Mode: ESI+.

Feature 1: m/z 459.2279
91.0543; 13% = C7H7+
93.0699; 8% = C7H9+
95.0856; 9% = C7H11+
109.1012; 10% = C8H13+
117.0699; 24% = C9H9+
119.0492; 100% = C8H7O+
134.0964; 16% = C9H12N+
154.1228; 56% = C9H16NO+
172.1333; 62% = C9H18NO2+
177.0912; 9% = C11H13O2+
194.1176; 39% = C11H16NO2+
238.1228; 33% = C16H16NO+
276.1596; 14% = C16H22NO3+
382.2952; 17%
ID: Ion C28H31N2O4+, likely [M+H]+ of C28H30N2O4; structure open. Class: Carboxylic acids and derivatives. RT 596 s.

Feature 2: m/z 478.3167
93.0699; 10% = C7H9+
95.0855; 9% = C7H11+
99.0804; 14% = C6H11O+
105.0699; 16% = C8H9+
107.0855; 11% = C8H11+
119.0855; 13% = C9H11+
125.0961; 9% = C8H13O+
133.1012; 9% = C10H13+
145.1012; 33% = C11H13+
149.0597; 46% = C9H9O2+
159.1169; 36% = C12H15+
161.1325; 96% = C12H17+
201.1638; 100% = C15H21+
219.1744; 12% = C15H23O+
ID: Ion formula C27H44NO6+; adduct and structure open. RT 648 s.

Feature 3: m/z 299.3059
95.0856; 1%
100.1121; 29% = C6H14N+
142.1592; 100% = C9H20N+
240.2324; 2%
281.2315; 1%
299.3060; 39% = C18H39N2O+ (precursor)
ID: Ion formula C18H39N2O+; adduct and structure open. RT 507 s.

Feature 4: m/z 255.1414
93.0699; 63% = C7H9+
95.0855; 88% = C7H11+
99.0263; 71% = C5H7S+
105.0699; 88% = C8H9+
107.0855; 76% = C8H11+
119.0856; 76% = C9H11+
121.1012; 66% = C9H13+
133.1012; 63% = C10H13+
137.0962; 61% = C9H13O+
145.1012; 100% = C11H13+
147.1169; 77% = C11H15+
161.1330; 70% = C12H17+
179.0891; 62% = C11H15S+
255.1410; 64% = C14H23O2S+ (precursor)
ID: Best ion formula, uncertain: C14H23O2S+. RT 485 s.

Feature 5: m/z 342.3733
83.0857; 7% = C6H11+
93.0699; 1%
95.0856; 1% = C7H11+
97.1013; 3% = C7H13+
107.0855; 1%
131.0856; 2%
149.0961; 1%
154.1228; 1%
159.1169; 1%
184.2062; 1% = C12H26N+
186.2217; 13% = C12H28N+
199.1485; 1%
324.2694; 2%
342.3733; 100% = C22H48NO+ (precursor)
ID: Ion formula C22H48NO+; adduct and structure open. RT 581 s.
Possible structures for C22H48NO [M]+ (probability): CCCCCCCCCC[N+](C)(C)CCCCCCCCCCO (in silico): 0.13 | decyl-(2-hydroxydecyl)-dimethylazanium, CCCCCCCCCC[N+](C)(C)CC(O)CCCCCCCC: 0.08 | not listed: 0.79

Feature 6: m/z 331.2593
81.0700; 2%
95.0855; 2%
96.0808; 6% = C6H10N+
100.0757; 10% = C5H10NO+
107.0855; 3%
114.0914; 4%
130.1591; 70% = C8H20N+
156.1384; 100% = C9H18NO+
184.0970; 6%
200.1646; 20% = C11H22NO2+
202.1077; 3%
313.1849; 3%
313.2486; 17% = C17H33N2O3+
331.2548; 9%
ID: Ion C17H35N2O4+, likely [M+H]+ of C17H34N2O4; structure open. RT 529 s.

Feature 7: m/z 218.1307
78.0108; 1% = C2H5ClN+
86.0965; 2% = C5H12N+
90.0106; 5% = C3H5ClN+
104.0262; 2% = C4H7ClN+
106.0055; 7% = C3H5ClNO+
108.0808; 2% = C7H10N+
134.0732; 2% = C6H13ClN+
144.0575; 7% = C7H11ClN+
146.0732; 20% = C7H13ClN+
162.0682; 25% = C7H13ClNO+
164.1435; 8% = C11H18N+
176.0838; 5% = C8H15ClNO+
200.1203; 2% = C11H19ClN+
218.1309; 100% = C11H21ClNO+ (precursor)
ID: Ion C11H21ClNO+, likely [M+H]+ of C11H20ClNO; structure open. RT 570 s.
Possible structures for C11H20ClNO [M+H]+ (probability): CCCCN(C=C(Cl)C=O)CCCC (in silico): 0.17 | not listed: 0.83

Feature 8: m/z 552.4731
81.0701; 4%
85.0649; 4%
95.0856; 4%
100.0757; 100% = C5H10NO+
107.0856; 4%
109.1013; 9% = C8H13+
117.1022; 19% = C5H13N2O+
119.0856; 4%
154.1226; 71% = C9H16NO+
172.1333; 59% = C9H18NO2+
196.1703; 6% = C12H22NO+
253.1910; 7% = C14H25N2O2+
271.2016; 38% = C14H27N2O3+
418.3680; 6% = C27H48NO2+
ID: Ion formula C32H62N3O4+; adduct and structure open. Another ion of the same compound would help confirm this. RT 685 s.

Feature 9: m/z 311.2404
81.0701; 8% = C6H9+
83.0857; 3% = C6H11+
95.0856; 10% = C7H11+
97.1013; 3% = C7H13+
109.1013; 8% = C8H13+
121.1012; 4% = C9H13+
123.1169; 5% = C9H15+
135.1167; 3% = C10H15+
137.1325; 3% = C10H17+
149.1327; 4% = C11H17+
163.1482; 3% = C12H19+
261.2579; 5% = C19H33+
293.2307; 15% = C19H33S+
311.2404; 100% = C19H35OS+ (precursor)
ID: Best ion formula, uncertain: C19H35OS+. RT 668 s.

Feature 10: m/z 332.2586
93.0699; 24% = C7H9+
96.0808; 25% = C6H10N+
105.0699; 16% = C8H9+
107.0855; 19% = C8H11+
112.1121; 19% = C7H14N+
114.0914; 92% = C6H12NO+
119.0856; 29% = C9H11+
126.0914; 29% = C7H12NO+
135.1168; 24% = C10H15+
140.1070; 100% = C8H14NO+
152.1070; 66% = C9H14NO+
161.1326; 51% = C12H17+
201.1638; 30% = C15H21+
332.2598; 46% = C21H34NO2+ (precursor)
ID: Ion C21H34NO2+, likely [M+H]+ of C21H33NO2; structure open. RT 621 s.

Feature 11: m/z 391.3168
81.0700; 2%
96.0808; 2%
98.0964; 16% = C6H12N+
114.0913; 5% = C6H12NO+
116.1070; 5% = C6H14NO+
138.1277; 2%
144.1020; 1%
149.0234; 7%
156.1384; 38% = C9H18NO+
174.1489; 100% = C9H20NO2+
200.1644; 20% = C11H22NO2+
218.1751; 2%
373.3058; 3%
391.3167; 50% = C20H43N2O5+ (precursor)
ID: Ion C20H43N2O5+, likely [M+H]+ of C20H42N2O5; structure open. RT 450 s.

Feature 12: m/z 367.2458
89.0598; 9%
93.0699; 9% = C7H9+
105.0699; 9% = C8H9+
107.0855; 11% = C8H11+
109.1012; 9% = C8H13+
119.0856; 14% = C9H11+
121.1012; 11% = C9H13+
133.1013; 15% = C10H13+
149.0963; 19% = C10H13O+
163.1119; 11% = C11H15O+
173.1329; 11% = C13H17+
191.1066; 9% = C12H15O2+
191.1431; 9% = C13H19O+
367.2462; 100% = C19H36NaO5+ (precursor)
ID: Ion formula C19H36NaO5+; adduct and structure open. Another ion of the same compound would help confirm this. RT 583 s.

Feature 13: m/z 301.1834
81.0701; 65% = C6H9+
93.0700; 51% = C7H9+
95.0856; 100% = C7H11+
105.0699; 80% = C8H9+
107.0856; 80% = C8H11+
109.1012; 30% = C8H13+
119.0856; 51% = C9H11+
121.1012; 44% = C9H13+
133.1013; 72% = C10H13+
147.1169; 63% = C11H15+
149.1326; 100% = C11H17+
161.1327; 19% = C12H17+
189.1639; 86% = C14H21+
283.1724; 21% = C16H27O2S+
ID: Best ion formula, uncertain: C16H29O3S+. RT 440 s.

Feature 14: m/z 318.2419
81.0701; 4% = C6H9+
93.0700; 6% = C7H9+
95.0856; 4% = C7H11+
96.0809; 8% = C6H10N+
105.0700; 7% = C8H9+
107.0856; 4% = C8H11+
113.0598; 4% = C6H9O2+
114.0915; 24% = C6H12NO+
140.1071; 26% = C8H14NO+
145.1013; 4% = C11H13+
152.1070; 10% = C9H14NO+
161.1326; 5% = C12H17+
187.1483; 8% = C14H19+
318.2423; 100% = C20H32NO2+ (precursor)
ID: Ion formula C20H32NO2+; adduct and structure open. RT 620 s.

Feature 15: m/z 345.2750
81.0701; 1%
97.0886; 1%
112.0757; 17% = C6H10NO+
139.0993; 1%
154.1227; 100% = C9H16NO+
172.1333; 3%
214.1802; 25% = C12H24NO2+
327.2644; 20% = C18H35N2O3+
ID: Ion C18H37N2O4+, likely [M+H]+ of C18H36N2O4; structure open. RT 430 s.

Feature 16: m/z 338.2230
85.0650; 2%
93.0699; 2%
95.0856; 2%
99.0805; 4% = C6H11O+
106.0651; 4% = C7H8N+
108.0808; 13% = C7H10N+
116.1071; 6% = C6H14NO+
125.0597; 3%
133.0760; 33% = C8H9N2+
133.1006; 2%
223.1231; 39% = C15H15N2+
231.1496; 10% = C14H19N2O+
240.1496; 100% = C15H18N3+
338.2220; 67% = C21H28N3O+ (precursor)
ID: Ion C21H28N3O+, likely [M+H]+ of C21H27N3O; structure open. RT 515 s.
Possible structures for C21H27N3O [M+H]+ (probability): CCCCCC(=O)NC(=Nc1ccc(C)cc1)Nc1ccc(C)cc1 (in silico): 0.15 | not listed: 0.85

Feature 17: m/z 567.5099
85.0650; 1%
93.0700; 1%
107.0857; 1%
112.0758; 12% = C6H10NO+
118.1226; 1%
130.0864; 18% = C6H12NO2+
135.0807; 1%
137.0964; 1%
174.1854; 100% = C10H24NO+
227.0843; 1%
250.1804; 3%
268.1909; 2%
394.3316; 1%
567.5157; 1% = C34H67N2O4+ (precursor)
ID: Ion C34H67N2O4+; neutral C34H66N2O4, RDBE 3; structure open. RT 624 s.

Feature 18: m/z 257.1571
93.0699; 19% = C7H9+
95.0855; 26% = C7H11+
107.0856; 29% = C8H11+
109.1012; 24% = C8H13+
121.1012; 18% = C9H13+
125.0421; 39% = C7H9S+
127.0576; 39% = C7H11S+
135.1169; 20% = C10H15+
141.0369; 14% = C7H9OS+
141.0733; 15% = C8H13S+
147.1169; 36% = C11H15+
149.1326; 23% = C11H17+
181.1046; 62% = C11H17S+
257.1567; 100% = C14H25O2S+ (precursor)
ID: Ion formula C14H25O2S+; adduct and structure open. RT 482 s.

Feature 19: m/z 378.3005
93.0699; 22% = C7H9+
95.0855; 31% = C7H11+
96.0808; 16% = C6H10N+
111.1168; 26% = C8H15+
114.0914; 62% = C6H12NO+
119.0855; 10% = C9H11+
137.0961; 19% = C9H13O+
140.1070; 32% = C8H14NO+
152.1071; 18% = C9H14NO+
224.1646; 14% = C13H22NO2+
232.1697; 13% = C15H22NO+
250.1803; 100% = C15H24NO2+
268.1908; 11% = C15H26NO3+
378.3011; 34% = C23H40NO3+ (precursor)
ID: Ion formula C23H40NO3+; adduct and structure open. RT 669 s.

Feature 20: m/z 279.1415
161.0420; 26% = C10H9S+
165.0733; 17% = C10H13S+
177.0734; 10% = C11H13S+
185.1325; 29% = C14H17+
189.0733; 19% = C12H13S+
201.0733; 17% = C13H13S+
203.0891; 23% = C13H15S+
204.0968; 33% = C13H16S+•
207.0839; 16% = C12H15OS+
215.0891; 10% = C14H15S+
219.0840; 32% = C13H15OS+
228.0969; 15% = C15H16S+•
243.1201; 36% = C16H19S+
279.1411; 100% = C16H23O2S+ (precursor)
ID: Best ion formula, uncertain: C16H23O2S+. RT 422 s.

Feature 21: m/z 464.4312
83.0857; 5% = C6H11+
85.1013; 21% = C6H13+
89.0598; 100%
97.1011; 9% = C7H13+
107.0704; 9% = C4H11O3+
133.0860; 44%
151.0966; 9% = C6H15O4+
177.1125; 9%
182.1543; 26% = C11H20NO+
195.1231; 38% = C8H19O5+
200.1644; 25% = C11H22NO2+
200.2005; 5% = C12H26NO+
447.4046; 34% = C26H55O5+
464.4270; 13% = C26H58NO5+ (precursor)
ID: Ion formula C26H58NO5+; adduct and structure open. RT 769 s.

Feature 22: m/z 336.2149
83.0493; 2%
93.0699; 2%
96.0808; 2%
99.0441; 3%
101.0598; 2%
114.0914; 3%
130.1591; 5% = C8H20N+
163.1119; 2%
200.1647; 4% = C11H22NO2+
207.1380; 11% = C13H19O2+
208.1331; 2%
243.1591; 4%
304.1885; 100% = C16H27NNaO3+
336.2148; 74% = C17H31NNaO4+ (precursor)
ID: Ion formula C17H31NNaO4+; adduct and structure open. Another ion of the same compound would help confirm this. RT 523 s.

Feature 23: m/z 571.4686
109.1011; 1%
118.1226; 1%
154.1228; 11% = C9H16NO+
172.1333; 13% = C9H18NO2+
174.1854; 100% = C10H24NO+
210.1856; 2%
228.1963; 1%
362.2697; 1%
380.2804; 2%
398.2895; 1%
571.4674; 1% = C32H63N2O6+ (precursor)
ID: The ion is best explained as C32H63N2O6+. RT 544 s.

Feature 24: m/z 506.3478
93.0699; 36% = C7H9+
95.0856; 35% = C7H11+
105.0336; 31% = C7H5O+
105.0699; 31% = C8H9+
107.0857; 33% = C8H11+
119.0855; 36% = C9H11+
121.1013; 31% = C9H13+
133.1011; 32% = C10H13+
145.1012; 41% = C11H13+
159.1168; 53% = C12H15+
161.1326; 100% = C12H17+
163.0755; 97% = C10H11O2+
201.1639; 97% = C15H21+
219.1743; 33% = C15H23O+
ID: Ion formula C29H48NO6+; adduct and structure open. RT 668 s.

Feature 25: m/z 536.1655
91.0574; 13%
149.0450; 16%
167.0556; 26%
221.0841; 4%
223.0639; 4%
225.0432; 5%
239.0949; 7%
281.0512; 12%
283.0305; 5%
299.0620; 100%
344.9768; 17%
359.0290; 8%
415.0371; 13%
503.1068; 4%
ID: No confident match or formula. RT 741 s.

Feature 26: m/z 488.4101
91.0542; 31% = C7H7+
105.0700; 19% = C8H9+
121.1012; 24% = C9H13+
123.0805; 22% = C8H11O+
131.0856; 55% = C10H11+
145.1012; 26% = C11H13+
148.1121; 26% = C10H14N+
149.0962; 100% = C10H13O+
163.1118; 28% = C11H15O+
166.1228; 92% = C10H16NO+
189.1274; 33% = C13H17O+
206.1540; 38% = C13H20NO+
224.1647; 34% = C13H22NO2+
430.3680; 36% = C28H48NO2+
ID: Ion C31H54NO3+, likely [M+H]+ of C31H53NO3; structure open. RT 696 s.

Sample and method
Source given for the study: environmental samples
Mass spectrometer: Q Exactive
Preparation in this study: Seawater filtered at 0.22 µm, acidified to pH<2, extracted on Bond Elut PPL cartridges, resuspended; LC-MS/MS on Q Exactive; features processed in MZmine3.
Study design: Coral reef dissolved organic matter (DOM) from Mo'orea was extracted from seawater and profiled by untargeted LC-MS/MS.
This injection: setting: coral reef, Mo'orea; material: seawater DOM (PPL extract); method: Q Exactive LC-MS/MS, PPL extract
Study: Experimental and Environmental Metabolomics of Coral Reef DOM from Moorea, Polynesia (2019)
